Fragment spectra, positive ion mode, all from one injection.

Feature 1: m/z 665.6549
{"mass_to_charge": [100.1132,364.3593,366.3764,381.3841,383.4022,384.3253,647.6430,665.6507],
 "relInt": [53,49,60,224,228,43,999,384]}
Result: The ion is C42H85N2O3+. Likely class: Fatty Acyls. Retention 11.0 min.

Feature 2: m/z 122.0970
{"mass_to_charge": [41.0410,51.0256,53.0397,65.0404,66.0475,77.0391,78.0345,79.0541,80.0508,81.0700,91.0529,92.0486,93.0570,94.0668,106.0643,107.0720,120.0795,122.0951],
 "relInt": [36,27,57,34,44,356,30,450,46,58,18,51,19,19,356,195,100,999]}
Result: Fragment formulas: 79.0541 C6H7+, 77.0391 C6H5+. Likely formula C8H11N ([M+H]+, ion C8H12N+). Likely class: Pyridines and derivatives. Retention 11.0 min.
Structure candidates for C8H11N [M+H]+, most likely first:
- 0.15 2,4,6-Trimethylpyridine, Cc1cc(C)nc(C)c1
- 0.06 2,3,6-trimethylpyridine, Cc1ccc(C)c(C)n1
- 0.04 2,3,5-Trimethylpyridine, Cc1cnc(C)c(C)c1
- 0.75 not listed

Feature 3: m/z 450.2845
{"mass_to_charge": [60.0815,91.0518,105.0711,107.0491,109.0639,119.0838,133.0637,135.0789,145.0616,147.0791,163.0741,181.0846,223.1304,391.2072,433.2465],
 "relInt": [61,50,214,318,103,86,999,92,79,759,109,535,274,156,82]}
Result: Peaks explained: 181.0846 C10H13O3+, 147.0791 C10H11O+, 133.0637 C9H9O+. Likely formula C25H36O6 ([M+NH4]+, ion C25H40NO6+). Likely class: Benzene and substituted derivatives. Retention 11.1 min.

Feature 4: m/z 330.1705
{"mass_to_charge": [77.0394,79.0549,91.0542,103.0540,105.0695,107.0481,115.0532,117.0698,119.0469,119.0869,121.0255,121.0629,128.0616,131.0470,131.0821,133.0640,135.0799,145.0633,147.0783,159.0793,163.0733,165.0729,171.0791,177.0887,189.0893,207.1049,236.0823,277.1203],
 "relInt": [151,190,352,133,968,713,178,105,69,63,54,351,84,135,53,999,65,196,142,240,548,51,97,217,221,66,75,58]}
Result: Peaks explained: 159.0793 C11H11O+, 133.0640 C9H9O+, 115.0532 C9H7+, 107.0481 C7H7O+, 91.0542 C7H7+, 79.0549 C6H7+. Formula C19H20O4, ion [M+NH4]+. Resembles 2,2`-{Methylenebis[(4,1-phenylene)oxymethylene]}bis(oxirane) (c1cc(OCC2CO2)ccc1Cc1ccc(OCC2CO2)cc1) but not peak for peak; possibly an isomer. Retention 11.1 min.

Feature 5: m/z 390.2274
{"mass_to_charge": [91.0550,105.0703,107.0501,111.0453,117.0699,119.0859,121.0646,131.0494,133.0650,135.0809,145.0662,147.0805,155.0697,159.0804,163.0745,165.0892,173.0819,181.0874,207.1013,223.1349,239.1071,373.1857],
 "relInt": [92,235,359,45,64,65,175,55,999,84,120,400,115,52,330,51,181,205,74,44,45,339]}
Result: Fragments: 147.0805 C10H11O+, 133.0650 C9H9O+, 107.0501 C7H7O+. The ion is C22H32NO5+. Retention 11.1 min.

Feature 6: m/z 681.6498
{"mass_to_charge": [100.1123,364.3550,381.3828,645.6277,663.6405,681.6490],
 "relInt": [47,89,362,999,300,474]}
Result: Main product ions: 663.6405 C42H83N2O3+, 645.6277 C42H81N2O2+, 381.3828 C24H49N2O+, 364.3550 C24H46NO+. Likely formula C42H84N2O4 ([M+H]+, ion C42H85N2O4+). Likely class: Fatty Acyls. Retention 11.1 min.
Structure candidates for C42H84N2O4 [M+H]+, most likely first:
- 0.30 CCCCCCC(O)CCCCCCCCCCC(=O)NCCCCCCNC(=O)CCCCCCCCCCC(O)CCCCCC
- 0.05 CCCCCCCCC(O)CCCCCCCCC(=O)NCCCCCCNC(=O)CCCCCCCCC(O)CCCCCCCC
- 0.65 not listed

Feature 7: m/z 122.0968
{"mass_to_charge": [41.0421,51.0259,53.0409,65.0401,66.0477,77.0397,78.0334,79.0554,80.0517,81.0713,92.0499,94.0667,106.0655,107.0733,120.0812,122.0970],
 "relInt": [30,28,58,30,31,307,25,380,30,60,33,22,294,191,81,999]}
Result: Fragment formulas: 106.0655 C7H8N+, 92.0499 C6H6N+, 81.0713 C6H9+, 79.0554 C6H7+, 77.0397 C6H5+, 65.0401 C5H5+. Likely formula C8H11N ([M+H]+, ion C8H12N+). Likely class: Pyridines and derivatives. Retention 11.1 min.
Structure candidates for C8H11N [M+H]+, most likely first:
- 0.15 2,4,6-Trimethylpyridine, Cc1cc(C)nc(C)c1
- 0.06 2,3,6-trimethylpyridine, Cc1ccc(C)c(C)n1
- 0.04 2,3,5-Trimethylpyridine, Cc1cnc(C)c(C)c1
- 0.75 not listed

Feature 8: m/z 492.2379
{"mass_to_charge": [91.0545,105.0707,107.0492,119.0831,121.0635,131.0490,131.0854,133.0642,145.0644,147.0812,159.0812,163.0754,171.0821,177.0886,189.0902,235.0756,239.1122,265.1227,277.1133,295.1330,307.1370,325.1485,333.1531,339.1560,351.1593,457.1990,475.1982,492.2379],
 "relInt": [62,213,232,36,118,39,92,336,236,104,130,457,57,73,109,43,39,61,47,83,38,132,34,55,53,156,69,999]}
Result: Fragment formulas: 163.0754 C10H11O2+, 145.0644 C10H9O+, 133.0642 C9H9O+. The ion is C29H34NO6+. Retention 11.1 min.

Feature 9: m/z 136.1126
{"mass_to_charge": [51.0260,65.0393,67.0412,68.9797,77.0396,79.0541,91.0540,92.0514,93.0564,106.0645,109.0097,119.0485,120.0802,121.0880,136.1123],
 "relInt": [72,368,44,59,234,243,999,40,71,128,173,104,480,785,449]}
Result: Fragments: 120.0802 C8H10N+, 106.0645 C7H8N+, 91.0540 C7H7+, 79.0541 C6H7+, 77.0396 C6H5+, 65.0393 C5H5+. The ion is C9H14N+. Retention 11.1 min.

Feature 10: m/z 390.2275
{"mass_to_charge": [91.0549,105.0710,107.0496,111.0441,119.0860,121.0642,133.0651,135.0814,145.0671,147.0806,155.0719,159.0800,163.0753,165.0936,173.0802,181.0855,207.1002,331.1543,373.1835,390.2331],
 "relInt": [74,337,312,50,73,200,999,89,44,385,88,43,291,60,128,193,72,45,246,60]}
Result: Fragment formulas: 147.0806 C10H11O+, 133.0651 C9H9O+, 105.0710 C8H9+. The ion is C22H32NO5+. Retention 11.1 min.

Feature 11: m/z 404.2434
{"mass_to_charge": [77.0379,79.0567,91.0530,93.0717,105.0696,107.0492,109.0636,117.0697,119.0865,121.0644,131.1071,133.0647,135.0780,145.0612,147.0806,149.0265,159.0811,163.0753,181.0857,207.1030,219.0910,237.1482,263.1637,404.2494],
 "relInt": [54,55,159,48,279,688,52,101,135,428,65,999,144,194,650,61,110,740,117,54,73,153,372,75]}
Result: Main product ions: 263.1637 C16H23O3+, 163.0753 C10H11O2+, 147.0806 C10H11O+, 133.0647 C9H9O+, 121.0644 C8H9O+, 107.0492 C7H7O+. The ion is C23H34NO5+. Retention 11.1 min.

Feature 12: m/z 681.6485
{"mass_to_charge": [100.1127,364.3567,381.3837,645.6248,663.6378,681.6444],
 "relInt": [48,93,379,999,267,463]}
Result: The ion is C42H85N2O4+. Likely class: Fatty Acyls. Retention 11.1 min.

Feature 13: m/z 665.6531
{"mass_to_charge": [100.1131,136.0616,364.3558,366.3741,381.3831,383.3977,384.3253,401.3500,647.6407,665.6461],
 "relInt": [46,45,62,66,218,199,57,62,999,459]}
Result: Fragments: 647.6407 C42H83N2O2+, 383.3977 C24H51N2O+, 381.3831 C24H49N2O+. The ion is C42H85N2O3+. Likely class: Fatty Acyls. Retention 11.1 min.

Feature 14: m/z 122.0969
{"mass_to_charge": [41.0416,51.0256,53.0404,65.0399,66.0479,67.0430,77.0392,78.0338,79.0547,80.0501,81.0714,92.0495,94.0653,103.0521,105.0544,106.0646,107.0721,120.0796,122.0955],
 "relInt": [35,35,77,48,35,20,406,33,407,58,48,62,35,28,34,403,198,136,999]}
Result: Assigned ions: 106.0646 C7H8N+, 92.0495 C6H6N+, 79.0547 C6H7+, 77.0392 C6H5+. The ion is C8H12N+. Retention 11.1 min.

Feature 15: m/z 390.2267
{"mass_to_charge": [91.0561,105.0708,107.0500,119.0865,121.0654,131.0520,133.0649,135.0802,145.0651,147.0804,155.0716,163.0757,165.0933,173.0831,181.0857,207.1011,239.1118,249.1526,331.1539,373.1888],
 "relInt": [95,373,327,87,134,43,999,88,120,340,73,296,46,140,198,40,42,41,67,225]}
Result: Fragment formulas: 133.0649 C9H9O+, 105.0708 C8H9+. The ion is C22H32NO5+. Retention 11.1 min.

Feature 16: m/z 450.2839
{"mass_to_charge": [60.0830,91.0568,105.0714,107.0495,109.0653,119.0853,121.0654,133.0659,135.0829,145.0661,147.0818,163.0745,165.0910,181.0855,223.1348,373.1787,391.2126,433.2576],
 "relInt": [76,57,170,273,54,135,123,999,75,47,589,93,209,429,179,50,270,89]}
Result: Assigned ions: 391.2126 C22H31O6+, 181.0855 C10H13O3+, 165.0910 C10H13O2+, 147.0818 C10H11O+, 133.0659 C9H9O+, 107.0495 C7H7O+. Likely formula C25H36O6 ([M+NH4]+, ion C25H40NO6+). Likely class: Benzene and substituted derivatives. Retention 11.2 min.

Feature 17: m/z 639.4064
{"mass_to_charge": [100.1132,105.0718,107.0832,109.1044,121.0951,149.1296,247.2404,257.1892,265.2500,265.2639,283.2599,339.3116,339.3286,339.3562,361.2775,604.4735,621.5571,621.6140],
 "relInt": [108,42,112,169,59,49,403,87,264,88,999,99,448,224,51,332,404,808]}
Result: Not annotated. Retention 11.2 min.

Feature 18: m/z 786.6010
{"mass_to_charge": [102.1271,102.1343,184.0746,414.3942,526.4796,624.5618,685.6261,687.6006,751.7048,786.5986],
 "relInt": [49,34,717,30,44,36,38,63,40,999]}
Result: [M+H]+ of PC 36:2, C44H84NO8P (rule-based lipid annotation). Retention 11.2 min.

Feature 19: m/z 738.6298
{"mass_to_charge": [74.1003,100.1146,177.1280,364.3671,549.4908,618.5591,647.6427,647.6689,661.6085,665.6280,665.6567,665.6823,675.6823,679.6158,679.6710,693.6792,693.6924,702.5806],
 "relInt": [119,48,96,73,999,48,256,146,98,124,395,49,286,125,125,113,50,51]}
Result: Unassigned. Retention 11.3 min.

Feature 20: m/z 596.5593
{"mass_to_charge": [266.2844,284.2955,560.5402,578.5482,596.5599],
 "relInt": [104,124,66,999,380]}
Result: Fragment formulas: 578.5482 C37H72NO3+, 284.2955 C18H38NO+. Likely formula C37H73NO4 ([M+H]+, ion C37H74NO4+). Likely class: Sphingolipids. Retention 11.4 min.

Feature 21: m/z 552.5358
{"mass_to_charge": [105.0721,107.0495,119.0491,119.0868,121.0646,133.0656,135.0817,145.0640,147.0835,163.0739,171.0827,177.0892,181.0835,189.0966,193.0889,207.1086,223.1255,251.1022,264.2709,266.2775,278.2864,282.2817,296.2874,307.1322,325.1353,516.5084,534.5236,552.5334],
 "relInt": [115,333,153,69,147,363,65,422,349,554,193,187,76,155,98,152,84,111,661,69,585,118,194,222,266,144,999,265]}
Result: Peaks explained: 534.5236 C35H68NO2+, 278.2864 C19H36N+, 264.2709 C18H34N+, 133.0656 C9H9O+, 119.0491 C8H7O+, 107.0495 C7H7O+. ceramide; Cer 35:1;O2; C35H69NO3; [M+H]+. Sum composition; the individual chains are not resolved. Retention 11.4 min.

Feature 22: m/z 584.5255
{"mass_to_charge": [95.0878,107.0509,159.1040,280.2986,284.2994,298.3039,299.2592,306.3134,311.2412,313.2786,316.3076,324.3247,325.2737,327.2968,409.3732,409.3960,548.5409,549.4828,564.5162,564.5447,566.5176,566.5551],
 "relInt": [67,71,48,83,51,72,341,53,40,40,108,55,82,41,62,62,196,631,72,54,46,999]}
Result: Fragments: 299.2592 C18H35O3+, 280.2986 C19H38N+. Head-group and chain ions give diacylglycerol: DG 15:0_17:1, C35H66O5, [M+NH4]+. Retention 11.4 min.

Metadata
Source given for the study: unidentified soil organisms
Acquired on: TripleTOF 5600
Material: soil
Method: positive mode, TripleTOF 5600
Data set: Nitrogen deposition soil samples
